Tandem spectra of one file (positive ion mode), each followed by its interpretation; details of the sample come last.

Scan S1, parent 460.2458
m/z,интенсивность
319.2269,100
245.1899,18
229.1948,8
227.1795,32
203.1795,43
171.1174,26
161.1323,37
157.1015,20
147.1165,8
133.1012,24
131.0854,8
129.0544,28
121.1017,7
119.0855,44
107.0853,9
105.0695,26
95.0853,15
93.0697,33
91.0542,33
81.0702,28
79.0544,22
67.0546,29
lysophosphatidylethanolamine; LPE 17:4; C22H38NO7P; [M+H]+. Double-bond position and branching are not determined. tR 271 s.
Annotated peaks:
- m/z 67.0546 C5H7+
- m/z 79.0544 C6H7+
- m/z 81.0702 C6H9+
- m/z 91.0542 C7H7+
- m/z 93.0697 C7H9+
- m/z 95.0853 C7H11+
- m/z 105.0695 C8H9+
- m/z 107.0853 C8H11+
- m/z 119.0855 C9H11+
- m/z 121.1017 C9H13+
- m/z 129.0544 C6H9O3+
- m/z 131.0854 C10H11+
- m/z 133.1012 C10H13+
- m/z 147.1165 C11H15+
- m/z 157.1015 C12H13+
- m/z 161.1323 C12H17+
- m/z 171.1174 C13H15+
- m/z 203.1795 C15H23+
- m/z 227.1795 C17H23+
- m/z 229.1948 C17H25+
- m/z 245.1899 C17H25O+
- m/z 319.2269 C20H31O3+

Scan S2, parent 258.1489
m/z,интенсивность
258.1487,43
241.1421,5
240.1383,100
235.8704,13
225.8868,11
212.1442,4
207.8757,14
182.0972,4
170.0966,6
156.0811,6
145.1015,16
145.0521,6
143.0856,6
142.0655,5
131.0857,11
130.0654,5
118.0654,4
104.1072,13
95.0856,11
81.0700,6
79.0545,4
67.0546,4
C16H20NO2+; most likely C16H19NO2 as [M+H]+. No structure assigned. Estimated probability 0.77. tR 297 s.
Annotated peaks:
- m/z 79.0545 C6H7+
- m/z 81.0700 C6H9+
- m/z 95.0856 C7H11+
- m/z 104.1072 C5H14NO+
- m/z 130.0654 C9H8N+
- m/z 131.0857 C10H11+
- m/z 142.0655 C10H8N+
- m/z 143.0856 C11H11+
- m/z 145.1015 C11H13+
- m/z 156.0811 C11H10N+
- m/z 170.0966 C12H12N+ loss of C4H8O2
- m/z 212.1442 C15H18N+ loss of CH2O2
- m/z 240.1383 C16H18NO+ loss of H2O
- m/z 258.1487 C16H20NO2+ precursor

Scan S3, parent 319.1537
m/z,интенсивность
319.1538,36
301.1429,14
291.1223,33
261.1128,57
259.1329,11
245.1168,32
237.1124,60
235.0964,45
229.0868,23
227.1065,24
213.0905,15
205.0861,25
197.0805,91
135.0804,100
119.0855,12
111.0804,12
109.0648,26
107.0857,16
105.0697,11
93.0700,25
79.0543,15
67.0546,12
C18H23O5+; most likely C18H22O5 as [M+H]+. No structure assigned. Estimated probability 0.74. tR 314 s.
Annotated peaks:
- m/z 67.0546 C5H7+
- m/z 79.0543 C6H7+
- m/z 93.0700 C7H9+
- m/z 105.0697 C8H9+
- m/z 107.0857 C8H11+
- m/z 109.0648 C7H9O+
- m/z 111.0804 C7H11O+
- m/z 119.0855 C9H11+
- m/z 135.0804 C9H11O+
- m/z 197.0805 C10H13O4+
- m/z 205.0861 C12H13O3+
- m/z 213.0905 C14H13O2+
- m/z 227.1065 C15H15O2+ loss of C3H8O3
- m/z 229.0868 C14H13O3+ loss of C4H10O2
- m/z 235.0964 C13H15O4+ loss of C5H8O
- m/z 237.1124 C13H17O4+ loss of C5H6O
- m/z 245.1168 C15H17O3+ loss of C3H6O2
- m/z 259.1329 C16H19O3+ loss of C2H4O2
- m/z 261.1128 C15H17O4+ loss of C3H6O
- m/z 291.1223 C16H19O5+ loss of C2H4
- m/z 301.1429 C18H21O4+ loss of H2O
- m/z 319.1538 C18H23O5+ precursor

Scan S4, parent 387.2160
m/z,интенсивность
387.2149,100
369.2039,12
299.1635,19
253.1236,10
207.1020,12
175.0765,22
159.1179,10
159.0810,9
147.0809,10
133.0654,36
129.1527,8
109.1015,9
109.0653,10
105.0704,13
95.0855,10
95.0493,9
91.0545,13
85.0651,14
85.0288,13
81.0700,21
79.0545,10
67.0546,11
The ion is C23H31O5+. Estimated probability 1.00. tR 316 s.
Annotated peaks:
- m/z 67.0546 C5H7+
- m/z 79.0545 C6H7+
- m/z 81.0700 C6H9+
- m/z 85.0288 C4H5O2+
- m/z 85.0651 C5H9O+
- m/z 91.0545 C7H7+
- m/z 95.0493 C6H7O+
- m/z 95.0855 C7H11+
- m/z 105.0704 C8H9+
- m/z 109.0653 C7H9O+
- m/z 109.1015 C8H13+
- m/z 133.0654 C9H9O+
- m/z 147.0809 C10H11O+
- m/z 159.0810 C11H11O+
- m/z 207.1020 C12H15O3+
- m/z 299.1635 C19H23O3+ loss of C4H8O2
- m/z 387.2149 C23H31O5+ precursor

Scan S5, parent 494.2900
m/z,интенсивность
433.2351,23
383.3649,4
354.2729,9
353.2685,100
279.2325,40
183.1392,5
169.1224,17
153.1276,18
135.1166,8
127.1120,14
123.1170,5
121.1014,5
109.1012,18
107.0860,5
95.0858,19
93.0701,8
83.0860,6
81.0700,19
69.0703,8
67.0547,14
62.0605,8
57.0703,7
The ion is C23H45NO8P+. Likely class: Glycerophospholipids. Estimated probability 0.99. tR 317 s.
Annotated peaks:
- m/z 57.0703 C4H9+
- m/z 62.0605 C2H8NO+
- m/z 67.0547 C5H7+
- m/z 69.0703 C5H9+
- m/z 81.0700 C6H9+
- m/z 83.0860 C6H11+
- m/z 93.0701 C7H9+
- m/z 95.0858 C7H11+
- m/z 107.0860 C8H11+
- m/z 109.1012 C8H13+
- m/z 121.1014 C9H13+
- m/z 123.1170 C9H15+
- m/z 127.1120 C8H15O+
- m/z 135.1166 C10H15+
- m/z 153.1276 C10H17O+
- m/z 169.1224 C10H17O2+
- m/z 279.2325 C18H31O2+
- m/z 353.2685 C21H37O4+
- m/z 433.2351 C21H38O7P+ loss of C2H7NO

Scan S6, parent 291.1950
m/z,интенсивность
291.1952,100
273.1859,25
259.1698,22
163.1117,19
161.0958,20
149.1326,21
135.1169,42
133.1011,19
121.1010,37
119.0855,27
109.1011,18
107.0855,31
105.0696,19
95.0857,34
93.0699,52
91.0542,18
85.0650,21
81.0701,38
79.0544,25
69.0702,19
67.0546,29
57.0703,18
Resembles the [M+H-H2O]+ spectrum of FA 18:3;O (m/z 277.2162); the precursor differs by +O -H2. That gives C18H27O3+. Most simply CH2 oxidized to a carbonyl, position undetermined. Treat the relationship as a lead only. tR 337 s.
Annotated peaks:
- m/z 57.0703 C4H9+
- m/z 67.0546 C5H7+
- m/z 69.0702 C5H9+
- m/z 79.0544 C6H7+
- m/z 81.0701 C6H9+
- m/z 85.0650 C5H9O+
- m/z 91.0542 C7H7+
- m/z 93.0699 C7H9+
- m/z 95.0857 C7H11+
- m/z 105.0696 C8H9+
- m/z 107.0855 C8H11+
- m/z 109.1011 C8H13+
- m/z 119.0855 C9H11+
- m/z 121.1010 C9H13+
- m/z 133.1011 C10H13+
- m/z 135.1169 C10H15+
- m/z 149.1326 C11H17+
- m/z 161.0958 C11H13O+
- m/z 163.1117 C11H15O+
- m/z 273.1859 C18H25O2+ loss of H2O
- m/z 291.1952 C18H27O3+ precursor

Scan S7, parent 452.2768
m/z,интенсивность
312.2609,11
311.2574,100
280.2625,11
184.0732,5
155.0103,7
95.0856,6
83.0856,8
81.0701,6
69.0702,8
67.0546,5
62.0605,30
The ion is C21H43NO7P+. Likely class: Glycerophospholipids. Estimated probability 1.00. tR 347 s.
Annotated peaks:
- m/z 62.0605 C2H8NO+
- m/z 67.0546 C5H7+
- m/z 69.0702 C5H9+
- m/z 81.0701 C6H9+
- m/z 83.0856 C6H11+
- m/z 95.0856 C7H11+
- m/z 155.0103 C3H8O5P+
- m/z 184.0732 C5H15NO4P+
- m/z 280.2625 C18H34NO+
- m/z 311.2574 C19H35O3+

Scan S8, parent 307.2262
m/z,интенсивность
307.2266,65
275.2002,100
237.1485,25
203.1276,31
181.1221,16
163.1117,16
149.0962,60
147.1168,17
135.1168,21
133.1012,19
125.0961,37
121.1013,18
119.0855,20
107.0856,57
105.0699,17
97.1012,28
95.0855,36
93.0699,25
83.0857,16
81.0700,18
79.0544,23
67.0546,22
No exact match. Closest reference: FA 18:4;O ([M+H]+ 293.2111), shifted by +14.0157 (+CH2). So [M+H]+ of C19H30O3. Treat the relationship as a lead only. tR 349 s.
Annotated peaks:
- m/z 67.0546 C5H7+
- m/z 79.0544 C6H7+
- m/z 81.0700 C6H9+
- m/z 83.0857 C6H11+
- m/z 93.0699 C7H9+
- m/z 95.0855 C7H11+
- m/z 97.1012 C7H13+
- m/z 105.0699 C8H9+
- m/z 107.0856 C8H11+
- m/z 119.0855 C9H11+
- m/z 121.1013 C9H13+
- m/z 125.0961 C8H13O+
- m/z 133.1012 C10H13+
- m/z 135.1168 C10H15+
- m/z 147.1168 C11H15+
- m/z 149.0962 C10H13O+
- m/z 163.1117 C11H15O+
- m/z 275.2002 C18H27O2+ loss of CH4O
- m/z 307.2266 C19H31O3+ precursor

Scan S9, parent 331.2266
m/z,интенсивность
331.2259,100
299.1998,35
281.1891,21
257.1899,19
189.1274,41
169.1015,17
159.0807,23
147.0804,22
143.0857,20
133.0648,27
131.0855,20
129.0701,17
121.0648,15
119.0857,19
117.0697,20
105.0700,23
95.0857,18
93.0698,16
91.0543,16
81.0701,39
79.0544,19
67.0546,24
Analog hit: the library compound | CCCCC=CC=CC1=C(C=CCCCCC(=O)O)CCC1=O | [M+H]+ | delta +14.0157 | +CH2. Formula C21H30O3, [M+H]+. Treat the relationship as a lead only. tR 358 s.
Annotated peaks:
- m/z 67.0546 C5H7+
- m/z 79.0544 C6H7+
- m/z 81.0701 C6H9+
- m/z 91.0543 C7H7+
- m/z 93.0698 C7H9+
- m/z 95.0857 C7H11+
- m/z 105.0700 C8H9+
- m/z 117.0697 C9H9+
- m/z 119.0857 C9H11+
- m/z 121.0648 C8H9O+
- m/z 129.0701 C10H9+
- m/z 131.0855 C10H11+
- m/z 133.0648 C9H9O+
- m/z 143.0857 C11H11+
- m/z 147.0804 C10H11O+
- m/z 159.0807 C11H11O+
- m/z 169.1015 C13H13+
- m/z 189.1274 C13H17O+
- m/z 281.1891 C20H25O+ loss of CH6O2
- m/z 299.1998 C20H27O2+ loss of CH4O
- m/z 331.2259 C21H31O3+ precursor

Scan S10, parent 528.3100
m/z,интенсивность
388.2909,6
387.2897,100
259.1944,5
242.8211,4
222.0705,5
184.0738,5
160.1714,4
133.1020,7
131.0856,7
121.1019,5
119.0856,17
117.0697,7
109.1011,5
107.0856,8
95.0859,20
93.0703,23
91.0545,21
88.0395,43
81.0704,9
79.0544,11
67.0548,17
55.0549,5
The ion is C27H47NO7P+. Likely class: Glycerophospholipids. Estimated probability 0.97. tR 364 s.
Annotated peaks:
- m/z 55.0549 C4H7+
- m/z 67.0548 C5H7+
- m/z 79.0544 C6H7+
- m/z 81.0704 C6H9+
- m/z 88.0395 C3H6NO2+
- m/z 91.0545 C7H7+
- m/z 93.0703 C7H9+
- m/z 95.0859 C7H11+
- m/z 107.0856 C8H11+
- m/z 109.1011 C8H13+
- m/z 117.0697 C9H9+
- m/z 119.0856 C9H11+
- m/z 121.1019 C9H13+
- m/z 131.0856 C10H11+
- m/z 133.1020 C10H13+
- m/z 184.0738 C5H15NO4P+
- m/z 387.2897 C25H39O3+

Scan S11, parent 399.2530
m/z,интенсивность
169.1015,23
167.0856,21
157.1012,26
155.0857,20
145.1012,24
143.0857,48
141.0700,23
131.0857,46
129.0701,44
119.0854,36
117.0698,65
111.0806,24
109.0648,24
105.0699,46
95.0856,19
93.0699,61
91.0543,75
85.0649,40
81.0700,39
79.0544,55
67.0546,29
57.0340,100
Level 3: related to the [M+H-H2O]+ ion of Iloprost, CC#CCC(C)C(O)C=CC1C(O)CC2CC(=CCCCC(=O)O)CC21, with +C3H4O (+56.0262 Da). Ion formula C25H35O4+. The link is tentative. tR 365 s.
Annotated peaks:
- m/z 57.0340 C3H5O+
- m/z 67.0546 C5H7+
- m/z 79.0544 C6H7+
- m/z 81.0700 C6H9+
- m/z 91.0543 C7H7+
- m/z 93.0699 C7H9+
- m/z 95.0856 C7H11+
- m/z 105.0699 C8H9+
- m/z 109.0648 C7H9O+
- m/z 111.0806 C7H11O+
- m/z 117.0698 C9H9+
- m/z 119.0854 C9H11+
- m/z 129.0701 C10H9+
- m/z 131.0857 C10H11+
- m/z 141.0700 C11H9+
- m/z 143.0857 C11H11+
- m/z 145.1012 C11H13+
- m/z 155.0857 C12H11+
- m/z 157.1012 C12H13+
- m/z 167.0856 C13H11+
- m/z 169.1015 C13H13+

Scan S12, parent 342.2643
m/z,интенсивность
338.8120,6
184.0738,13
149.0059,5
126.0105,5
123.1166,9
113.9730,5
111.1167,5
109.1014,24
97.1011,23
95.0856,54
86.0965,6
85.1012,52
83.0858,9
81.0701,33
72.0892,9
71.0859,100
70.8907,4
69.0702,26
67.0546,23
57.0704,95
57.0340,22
Ion formula probably C19H36NO4+. Another ion of the same compound would help confirm this. Estimated probability 0.85. tR 407 s.
Annotated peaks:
- m/z 57.0340 C3H5O+
- m/z 57.0704 C4H9+
- m/z 67.0546 C5H7+
- m/z 69.0702 C5H9+
- m/z 71.0859 C5H11+
- m/z 81.0701 C6H9+
- m/z 83.0858 C6H11+
- m/z 85.1012 C6H13+
- m/z 95.0856 C7H11+
- m/z 97.1011 C7H13+
- m/z 109.1014 C8H13+
- m/z 111.1167 C8H15+
- m/z 123.1166 C9H15+
- m/z 184.0738 C9H12O4+•

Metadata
Organism or sample type: Mus musculus
MS platform: Q Exactive
Study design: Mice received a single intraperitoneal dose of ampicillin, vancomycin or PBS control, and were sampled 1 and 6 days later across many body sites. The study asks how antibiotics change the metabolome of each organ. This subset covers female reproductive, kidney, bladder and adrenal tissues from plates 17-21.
Sex: female
Extract: methanol-water (1:1)
Method: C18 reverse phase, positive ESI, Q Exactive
Material: kidney
Study: ABX 3D Mouse Plates 17-21
Tags: Antibiotics, mouse models
Accession: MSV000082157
